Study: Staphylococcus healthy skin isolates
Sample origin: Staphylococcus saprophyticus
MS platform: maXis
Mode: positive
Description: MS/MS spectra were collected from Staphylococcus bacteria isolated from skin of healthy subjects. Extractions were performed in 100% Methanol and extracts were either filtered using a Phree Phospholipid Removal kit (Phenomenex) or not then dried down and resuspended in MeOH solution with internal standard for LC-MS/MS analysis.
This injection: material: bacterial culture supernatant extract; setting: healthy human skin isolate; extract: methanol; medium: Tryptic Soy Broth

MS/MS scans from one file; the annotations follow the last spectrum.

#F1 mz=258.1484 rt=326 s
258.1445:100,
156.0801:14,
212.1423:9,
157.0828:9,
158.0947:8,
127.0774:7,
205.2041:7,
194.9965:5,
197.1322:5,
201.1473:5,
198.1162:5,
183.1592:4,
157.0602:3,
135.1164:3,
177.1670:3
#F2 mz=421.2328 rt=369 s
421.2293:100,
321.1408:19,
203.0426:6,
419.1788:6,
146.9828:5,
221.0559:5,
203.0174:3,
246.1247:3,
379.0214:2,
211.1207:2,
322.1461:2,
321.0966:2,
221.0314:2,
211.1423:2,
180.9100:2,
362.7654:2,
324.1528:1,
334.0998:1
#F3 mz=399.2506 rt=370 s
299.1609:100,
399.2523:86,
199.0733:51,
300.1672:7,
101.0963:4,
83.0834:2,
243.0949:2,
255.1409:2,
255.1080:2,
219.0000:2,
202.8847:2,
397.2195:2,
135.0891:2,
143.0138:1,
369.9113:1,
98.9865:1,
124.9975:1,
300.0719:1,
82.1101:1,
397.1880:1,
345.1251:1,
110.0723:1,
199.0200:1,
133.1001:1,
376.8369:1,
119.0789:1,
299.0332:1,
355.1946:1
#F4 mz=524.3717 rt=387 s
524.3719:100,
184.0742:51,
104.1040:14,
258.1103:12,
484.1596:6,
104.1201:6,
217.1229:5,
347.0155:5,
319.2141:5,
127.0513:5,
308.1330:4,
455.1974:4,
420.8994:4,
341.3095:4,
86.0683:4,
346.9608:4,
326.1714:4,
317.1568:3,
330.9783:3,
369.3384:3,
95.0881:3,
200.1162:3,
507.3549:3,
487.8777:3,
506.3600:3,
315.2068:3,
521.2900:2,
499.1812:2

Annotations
F1 (258.1484): Unknown.
F2 (421.2328): [M+Na]+ of C18H39O7P: Tri(butoxyethyl)phosphate, CCCCOCCOP(=O)(OCCOCCCC)OCCOCCCC, or an isomer much like it. Class: Organic phosphoric acids and derivatives. Estimated probability 0.92.
Peaks: 421.2293 C18H39NaO7P+ (precursor) | 321.1408 C12H27NaO6P+ | 203.0426 C6H13NaO4P+
Possible structures for C18H39O7P [M+Na]+ (probability): Tri(butoxyethyl)phosphate, CCCCOCCOP(=O)(OCCOCCCC)OCCOCCCC, p=0.58 | not listed, p=0.42
F3 (399.2506): Level 2: Tri(butoxyethyl)phosphate | C18H39O7P | [M+H]+ | CCCCOCCOP(=O)(OCCOCCCC)OCCOCCCC Could also be CCCCOC(C)OP(=O)(OC(C)OCCCC)OC(C)OCCCC.
Peaks: 399.2523 C18H40O7P+ (precursor) | 299.1609 C12H28O6P+ | 101.0963 C6H13O+
F4 (524.3717): Ion formula C26H55NO7P+; adduct and structure open. Estimated probability 0.98.
Peaks: 524.3719 C26H55NO7P+ (precursor) | 506.3600 C26H53NO6P+ loss of H2O | 369.3384 C23H45O3+ | 326.1714 C13H29NO6P+ | 217.1229 C14H17O2+ | 127.0513 C3H12O3P+
